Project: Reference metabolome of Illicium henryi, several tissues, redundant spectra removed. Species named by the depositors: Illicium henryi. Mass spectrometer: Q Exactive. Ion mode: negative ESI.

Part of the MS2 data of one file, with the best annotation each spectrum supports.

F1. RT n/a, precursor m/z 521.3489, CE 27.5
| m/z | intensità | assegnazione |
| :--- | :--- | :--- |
| 251.166 | 999 | C15H23O3- |
| 233.155 | 129 | C15H21O2- |
| 207.175 | 63 | C14H23O- |
| 191.144 | 258 | C13H19O- |
| 151.113 | 10 |  |
| 123.082 | 17 |  |
| 83.050 | 26 |  |
| 69.035 | 29 |  |
| 59.014 | 124 | C2H3O2- |
| 57.035 | 132 | C3H5O- |
Annotation: C30H49O7- fits the precursor and fragments; [M-H]- of C30H50O7. Structure not assigned.

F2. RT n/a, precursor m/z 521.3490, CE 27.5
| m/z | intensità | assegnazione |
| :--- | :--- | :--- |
| 479.324 | 12 |  |
| 461.312 | 13 |  |
| 359.281 | 191 | C20H39O5- |
| 359.151 | 14 |  |
| 329.197 | 36 |  |
| 267.160 | 76 | C15H23O4- |
| 251.165 | 999 | C15H23O3- |
| 251.129 | 196 | C14H19O4- |
| 237.110 | 10 |  |
| 233.117 | 20 |  |
| 207.139 | 45 | C13H19O2- |
| 189.128 | 50 | C13H17O- |
| 161.046 | 11 |  |
| 151.113 | 25 |  |
| 149.098 | 13 |  |
| 149.061 | 27 |  |
| 137.097 | 14 |  |
| 113.025 | 38 |  |
| 109.066 | 12 |  |
| 101.024 | 40 | C4H5O3- |
| 96.960 | 10 |  |
| 95.050 | 24 |  |
| 89.024 | 13 |  |
| 85.030 | 34 |  |
| 73.030 | 25 |  |
| 71.014 | 57 | C3H3O2- |
| 61.988 | 12 |  |
| 59.014 | 215 | C2H3O2- |
| 57.035 | 38 |  |
Annotation: Ion C30H49O7-; neutral C30H50O7, RDBE 6; structure open.

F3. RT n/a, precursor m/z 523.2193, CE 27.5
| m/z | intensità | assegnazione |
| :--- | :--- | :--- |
| 463.220 | 46 |  |
| 361.166 | 999 | C20H25O6- |
| 343.155 | 122 | C20H23O5- |
| 331.153 | 196 |  |
| 328.133 | 111 | C19H20O5-• |
| 316.133 | 66 |  |
| 313.109 | 94 | C18H17O5- |
| 297.115 | 40 |  |
| 254.059 | 10 |  |
| 226.085 | 36 |  |
| 212.069 | 75 |  |
| 209.083 | 18 |  |
| 195.067 | 59 | C10H11O4- |
| 194.058 | 97 |  |
| 193.087 | 75 | C11H13O3- |
| 192.079 | 111 | C11H12O3-• |
| 191.072 | 24 |  |
| 190.065 | 23 |  |
| 182.059 | 30 |  |
| 180.079 | 586 | C10H12O3-• |
| 179.071 | 78 | C10H11O3- |
| 179.035 | 10 |  |
| 167.071 | 34 |  |
| 166.063 | 22 |  |
| 163.040 | 57 | C9H7O3- |
| 161.061 | 79 | C10H9O2- |
| 151.040 | 12 |  |
| 149.061 | 63 | C9H9O2- |
| 135.045 | 223 | C8H7O2- |
| 122.038 | 56 |  |
| 121.030 | 24 |  |
| 101.025 | 24 |  |
| 85.030 | 11 |  |
| 73.030 | 10 |  |
| 71.014 | 33 |  |
| 59.014 | 33 |  |
Annotation: C26H35O11-; most likely C26H36O11 as [M-H]-. No structure assigned.

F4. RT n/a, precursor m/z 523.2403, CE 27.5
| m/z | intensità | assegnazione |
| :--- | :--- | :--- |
| 523.244 | 16 | C23H39O13- (precursor) |
| 505.314 | 11 |  |
| 463.219 | 795 | C21H35O11- loss of C2H4O2 |
| 391.100 | 12 |  |
| 331.177 | 992 | C16H27O7- |
| 325.091 | 12 |  |
| 205.036 | 19 |  |
| 191.056 | 26 |  |
| 163.041 | 14 |  |
| 161.046 | 632 | C6H9O5- |
| 159.030 | 118 | C6H7O5- |
| 149.044 | 11 |  |
| 143.035 | 45 | C6H7O4- |
| 131.035 | 184 | C5H7O4- |
| 129.019 | 14 |  |
| 125.024 | 25 |  |
| 113.025 | 400 | C5H5O3- |
| 101.024 | 641 | C4H5O3- |
| 99.009 | 132 | C4H3O3- |
| 97.029 | 20 |  |
| 96.960 | 69 |  |
| 95.910 | 10 |  |
| 95.014 | 84 | C5H3O2- |
| 89.025 | 92 | C3H5O3- |
| 87.009 | 46 | C3H3O3- |
| 85.030 | 515 | C4H5O2- |
| 83.014 | 129 | C4H3O2- |
| 75.009 | 16 |  |
| 73.029 | 290 | C3H5O2- |
| 72.993 | 21 |  |
| 71.014 | 999 | C3H3O2- |
| 69.035 | 13 |  |
| 59.014 | 850 | C2H3O2- |
| 57.035 | 54 | C3H5O- |
| 55.019 | 52 | C3H3O- |
Annotation: C23H39O13-; most likely C21H36O11 as [M+CH3COO]-. No structure assigned.

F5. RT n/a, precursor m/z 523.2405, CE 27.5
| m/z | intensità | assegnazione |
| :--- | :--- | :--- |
| 463.220 | 721 | C21H35O11- loss of C2H4O2 |
| 375.167 | 16 |  |
| 336.286 | 14 |  |
| 331.177 | 927 | C16H27O7- |
| 293.085 | 12 |  |
| 205.035 | 19 |  |
| 191.057 | 28 |  |
| 163.040 | 25 |  |
| 161.046 | 657 | C6H9O5- |
| 159.030 | 109 | C6H7O5- |
| 143.035 | 25 |  |
| 131.035 | 217 | C5H7O4- |
| 129.020 | 15 |  |
| 125.024 | 50 | C6H5O3- |
| 119.050 | 22 |  |
| 119.035 | 14 |  |
| 117.973 | 18 |  |
| 113.024 | 420 | C5H5O3- |
| 101.024 | 630 | C4H5O3- |
| 99.009 | 113 | C4H3O3- |
| 97.029 | 22 |  |
| 96.960 | 74 |  |
| 95.014 | 68 | C5H3O2- |
| 89.025 | 123 | C3H5O3- |
| 87.009 | 26 |  |
| 85.029 | 450 | C4H5O2- |
| 83.014 | 126 | C4H3O2- |
| 73.029 | 336 | C3H5O2- |
| 72.993 | 18 |  |
| 71.014 | 999 | C3H3O2- |
| 69.034 | 10 |  |
| 59.014 | 782 | C2H3O2- |
| 57.977 | 11 |  |
| 57.035 | 56 | C3H5O- |
| 55.019 | 58 | C3H3O- |
| 54.906 | 11 |  |
Annotation: C23H39O13-; most likely C21H36O11 as [M+CH3COO]-. No structure assigned.

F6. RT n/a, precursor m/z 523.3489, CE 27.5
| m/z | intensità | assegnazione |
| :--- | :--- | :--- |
| 463.328 | 418 | C24H47O8- loss of C2H4O2 |
| 331.212 | 11 |  |
| 301.275 | 10 |  |
| 253.145 | 11 |  |
| 161.046 | 63 | C6H9O5- |
| 159.030 | 12 |  |
| 113.025 | 57 | C5H5O3- |
| 101.024 | 113 | C4H5O3- |
| 99.009 | 32 |  |
| 96.960 | 10 |  |
| 95.014 | 11 |  |
| 89.025 | 13 |  |
| 85.029 | 75 | C4H5O2- |
| 83.050 | 11 |  |
| 83.014 | 26 |  |
| 73.029 | 58 | C3H5O2- |
| 71.014 | 125 | C3H3O2- |
| 61.988 | 10 |  |
| 59.014 | 999 | C2H3O2- |
| 57.035 | 34 |  |
| 55.019 | 11 |  |
Annotation: Composition C26H51O10-; not identified further.

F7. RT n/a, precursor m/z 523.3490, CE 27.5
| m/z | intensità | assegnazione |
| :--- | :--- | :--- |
| 463.329 | 501 | C24H47O8- loss of C2H4O2 |
| 463.264 | 17 |  |
| 350.423 | 10 |  |
| 255.159 | 17 |  |
| 253.144 | 16 |  |
| 239.165 | 31 |  |
| 179.144 | 10 |  |
| 161.045 | 58 |  |
| 139.112 | 10 |  |
| 113.024 | 64 | C5H5O3- |
| 101.024 | 133 | C4H5O3- |
| 99.009 | 14 |  |
| 95.014 | 14 |  |
| 89.025 | 16 |  |
| 87.009 | 11 |  |
| 85.030 | 99 | C4H5O2- |
| 83.014 | 16 |  |
| 73.029 | 56 | C3H5O2- |
| 71.014 | 164 | C3H3O2- |
| 59.014 | 999 | C2H3O2- |
| 57.035 | 29 |  |
| 55.019 | 29 |  |
Annotation: Composition C26H51O10-; not identified further.

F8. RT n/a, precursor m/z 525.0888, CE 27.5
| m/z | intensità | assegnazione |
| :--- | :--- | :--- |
| 435.094 | 67 | C20H19O11- loss of C2H2O4 |
| 303.053 | 13 |  |
| 285.040 | 70 | C15H9O6- |
| 178.998 | 10 |  |
| 151.040 | 27 |  |
| 151.004 | 103 |  |
| 150.032 | 13 |  |
| 125.025 | 11 |  |
| 107.014 | 21 |  |
| 88.988 | 999 | C2HO4- |
| 65.003 | 25 |  |
| 60.993 | 193 | CHO3- |
Annotation: Best ion formula, uncertain: C22H21O15-.

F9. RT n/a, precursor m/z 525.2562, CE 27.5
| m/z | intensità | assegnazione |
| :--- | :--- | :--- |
| 465.236 | 443 | C21H37O11- loss of C2H4O2 |
| 363.147 | 78 |  |
| 345.135 | 37 |  |
| 333.193 | 816 | C16H29O7- |
| 333.154 | 36 |  |
| 315.125 | 124 |  |
| 221.082 | 27 |  |
| 179.072 | 224 | C10H11O3- |
| 167.071 | 641 | C9H11O3- |
| 166.064 | 94 |  |
| 165.055 | 83 | C9H9O3- |
| 164.048 | 78 |  |
| 161.061 | 76 | C10H9O2- |
| 161.046 | 271 | C6H9O5- |
| 159.029 | 31 |  |
| 149.061 | 302 | C9H9O2- |
| 146.038 | 119 | C9H6O2-• |
| 135.045 | 39 |  |
| 134.038 | 206 | C8H6O2-• |
| 131.035 | 239 | C5H7O4- |
| 125.024 | 30 |  |
| 122.037 | 74 |  |
| 121.029 | 30 |  |
| 113.025 | 292 | C5H5O3- |
| 101.024 | 429 | C4H5O3- |
| 99.009 | 72 | C4H3O3- |
| 96.960 | 27 |  |
| 95.014 | 67 | C5H3O2- |
| 89.024 | 179 | C3H5O3- |
| 85.030 | 292 | C4H5O2- |
| 83.014 | 63 | C4H3O2- |
| 73.029 | 131 | C3H5O2- |
| 71.014 | 587 | C3H3O2- |
| 59.014 | 999 | C2H3O2- |
| 57.035 | 33 |  |
| 55.019 | 72 | C3H3O- |
Annotation: Composition C23H41O13-; not identified further.

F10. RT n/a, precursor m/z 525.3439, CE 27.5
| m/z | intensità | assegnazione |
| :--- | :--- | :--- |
| 255.233 | 23 |  |
| 255.160 | 999 | C14H23O4- |
| 211.171 | 10 |  |
| 197.119 | 24 |  |
| 185.118 | 427 | C10H17O3- |
| 141.129 | 35 |  |
| 125.097 | 53 | C8H13O- |
| 97.066 | 18 |  |
| 83.050 | 45 | C5H7O- |
| 71.050 | 69 | C4H7O- |
| 71.014 | 10 |  |
| 61.988 | 62 |  |
| 59.014 | 88 | C2H3O2- |
| 57.035 | 281 | C3H5O- |
Annotation: Best ion formula, uncertain: C29H49O8-.

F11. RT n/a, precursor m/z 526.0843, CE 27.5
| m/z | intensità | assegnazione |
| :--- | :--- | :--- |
| 463.089 | 648 |  |
| 301.036 | 306 | C15H9O7- |
| 300.028 | 999 | C15H8O7-• |
| 272.031 | 20 |  |
| 271.025 | 577 |  |
| 255.030 | 268 |  |
| 254.023 | 37 |  |
| 243.030 | 107 | C13H7O5- |
| 227.035 | 24 |  |
| 226.027 | 23 |  |
| 180.079 | 20 |  |
| 178.998 | 33 |  |
| 164.012 | 10 |  |
| 163.004 | 28 |  |
| 151.004 | 104 |  |
| 121.030 | 21 |  |
| 109.030 | 11 |  |
| 108.021 | 11 |  |
| 107.014 | 36 |  |
| 92.108 | 10 |  |
| 61.988 | 114 |  |
Annotation: Precursor ion composition C21H20NO15-; no structure assigned.

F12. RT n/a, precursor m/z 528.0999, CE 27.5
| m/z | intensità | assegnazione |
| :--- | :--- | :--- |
| 465.105 | 562 |  |
| 339.072 | 33 |  |
| 303.051 | 35 |  |
| 285.041 | 636 | C15H9O6- |
| 241.051 | 24 |  |
| 217.050 | 21 |  |
| 213.056 | 18 |  |
| 199.040 | 38 |  |
| 185.061 | 10 |  |
| 178.999 | 70 |  |
| 176.012 | 18 |  |
| 175.040 | 22 |  |
| 152.012 | 75 |  |
| 151.040 | 261 | C8H7O3- |
| 151.004 | 999 |  |
| 150.032 | 109 | C8H6O3-• |
| 149.025 | 24 |  |
| 135.045 | 28 |  |
| 133.029 | 51 | C8H5O2- |
| 125.024 | 105 | C6H5O3- |
| 123.045 | 104 | C7H7O2- |
| 107.014 | 286 |  |
| 83.014 | 66 | C4H3O2- |
| 65.003 | 176 | C4HO- |
| 63.024 | 11 |  |
| 61.988 | 336 |  |
| 59.014 | 11 |  |
Annotation: Level 4: C21H22NO15-.

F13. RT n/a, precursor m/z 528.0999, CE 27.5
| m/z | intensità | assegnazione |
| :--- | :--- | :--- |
| 466.114 | 13 |  |
| 465.105 | 843 |  |
| 437.111 | 12 |  |
| 339.072 | 15 |  |
| 303.051 | 46 | C15H11O7- |
| 285.041 | 640 | C15H9O6- |
| 275.056 | 35 |  |
| 259.061 | 32 |  |
| 257.045 | 17 |  |
| 241.049 | 27 |  |
| 217.050 | 35 |  |
| 213.056 | 14 |  |
| 199.040 | 38 |  |
| 189.055 | 13 |  |
| 185.061 | 13 |  |
| 178.998 | 101 |  |
| 177.020 | 27 |  |
| 175.040 | 32 |  |
| 169.014 | 36 |  |
| 152.012 | 134 | C7H4O4-• |
| 151.040 | 280 | C8H7O3- |
| 151.004 | 999 |  |
| 150.032 | 115 | C8H6O3-• |
| 149.024 | 36 |  |
| 135.046 | 17 |  |
| 133.030 | 71 | C8H5O2- |
| 125.024 | 355 | C6H5O3- |
| 124.016 | 19 |  |
| 123.045 | 113 | C7H7O2- |
| 107.014 | 309 |  |
| 95.014 | 17 |  |
| 83.014 | 97 | C4H3O2- |
| 65.003 | 160 | C4HO- |
| 61.988 | 571 |  |
| 59.014 | 31 |  |
| 57.035 | 53 | C3H5O- |
Annotation: Level 4: C21H22NO15-.

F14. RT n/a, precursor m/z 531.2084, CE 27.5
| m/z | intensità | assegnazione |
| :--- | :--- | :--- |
| 495.320 | 15 |  |
| 307.103 | 186 | C12H19O9- |
| 247.083 | 45 | C10H15O7- |
| 183.138 | 12 |  |
| 183.103 | 14 |  |
| 163.076 | 119 | C10H11O2- |
| 163.061 | 170 | C6H11O5- |
| 148.053 | 418 | C9H8O2-• |
| 145.051 | 37 |  |
| 143.035 | 34 |  |
| 127.040 | 13 |  |
| 125.024 | 206 | C6H5O3- |
| 119.035 | 68 | C4H7O4- |
| 113.025 | 43 | C5H5O3- |
| 103.040 | 153 | C4H7O3- |
| 101.024 | 202 | C4H5O3- |
| 99.045 | 12 |  |
| 99.009 | 21 |  |
| 97.029 | 61 | C5H5O2- |
| 96.960 | 79 |  |
| 89.024 | 160 | C3H5O3- |
| 87.046 | 11 |  |
| 87.009 | 14 |  |
| 85.029 | 165 | C4H5O2- |
| 83.050 | 147 | C5H7O- |
| 83.014 | 36 |  |
| 81.035 | 46 | C5H5O- |
| 73.029 | 160 | C3H5O2- |
| 72.993 | 38 |  |
| 71.014 | 414 | C3H3O2- |
| 69.035 | 36 |  |
| 61.988 | 16 |  |
| 59.014 | 999 | C2H3O2- |
| 58.006 | 17 |  |
| 57.035 | 39 |  |
| 55.019 | 16 |  |
Annotation: Composition C24H35O13-; not identified further.

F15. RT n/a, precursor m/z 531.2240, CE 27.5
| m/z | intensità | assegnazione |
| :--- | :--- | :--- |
| 531.224 | 542 | C28H35O10- (precursor) |
| 493.297 | 13 |  |
| 471.303 | 13 |  |
| 205.123 | 24 |  |
| 205.051 | 38 |  |
| 177.056 | 16 |  |
| 163.040 | 169 | C9H7O3- |
| 161.061 | 38 |  |
| 153.092 | 16 |  |
| 145.030 | 999 | C9H5O2- |
| 133.066 | 20 |  |
| 119.050 | 162 | C8H7O- |
| 117.035 | 327 | C8H5O- |
| 113.025 | 19 |  |
| 101.025 | 23 |  |
| 99.045 | 10 |  |
| 89.024 | 25 |  |
| 85.030 | 19 |  |
| 82.954 | 20 |  |
| 73.029 | 28 |  |
| 71.014 | 60 | C3H3O2- |
| 61.988 | 19 |  |
| 59.014 | 115 | C2H3O2- |
| 57.035 | 17 |  |
Annotation: C28H35O10-; most likely C28H36O10 as [M-H]-. No structure assigned.

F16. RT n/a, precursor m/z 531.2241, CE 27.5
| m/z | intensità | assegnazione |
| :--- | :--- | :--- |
| 531.224 | 557 | C28H35O10- (precursor) |
| 301.036 | 11 |  |
| 265.072 | 13 |  |
| 205.123 | 34 |  |
| 205.051 | 31 |  |
| 163.040 | 167 | C9H7O3- |
| 161.061 | 33 |  |
| 153.092 | 14 |  |
| 145.030 | 999 | C9H5O2- |
| 138.069 | 11 |  |
| 133.066 | 17 |  |
| 119.050 | 161 | C8H7O- |
| 117.035 | 324 | C8H5O- |
| 101.024 | 21 |  |
| 89.024 | 19 |  |
| 85.030 | 17 |  |
| 71.014 | 37 |  |
| 59.014 | 84 | C2H3O2- |
Annotation: C28H35O10-; most likely C28H36O10 as [M-H]-. No structure assigned.

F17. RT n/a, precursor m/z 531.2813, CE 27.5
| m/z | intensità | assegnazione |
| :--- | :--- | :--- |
| 471.301 | 11 |  |
| 284.033 | 25 |  |
| 253.051 | 28 |  |
| 179.056 | 89 | C6H11O6- |
| 178.999 | 10 |  |
| 161.046 | 28 |  |
| 151.004 | 22 |  |
| 145.029 | 61 | C9H5O2- |
| 143.035 | 11 |  |
| 131.035 | 11 |  |
| 125.025 | 10 |  |
| 119.050 | 23 |  |
| 119.035 | 109 | C4H7O4- |
| 117.035 | 12 |  |
| 113.025 | 86 | C5H5O3- |
| 101.024 | 95 | C4H5O3- |
| 96.960 | 66 |  |
| 95.014 | 11 |  |
| 89.025 | 288 | C3H5O3- |
| 85.030 | 46 | C4H5O2- |
| 73.030 | 21 |  |
| 71.014 | 247 | C3H3O2- |
| 61.989 | 10 |  |
| 59.014 | 999 | C2H3O2- |
| 58.006 | 10 |  |
Annotation: Composition C26H43O11-; not identified further.

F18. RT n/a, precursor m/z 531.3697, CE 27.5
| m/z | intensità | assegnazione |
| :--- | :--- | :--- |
| 163.113 | 24 |  |
| 59.014 | 999 | C2H3O2- |
Annotation: Composition C32H51O6-; not identified further.
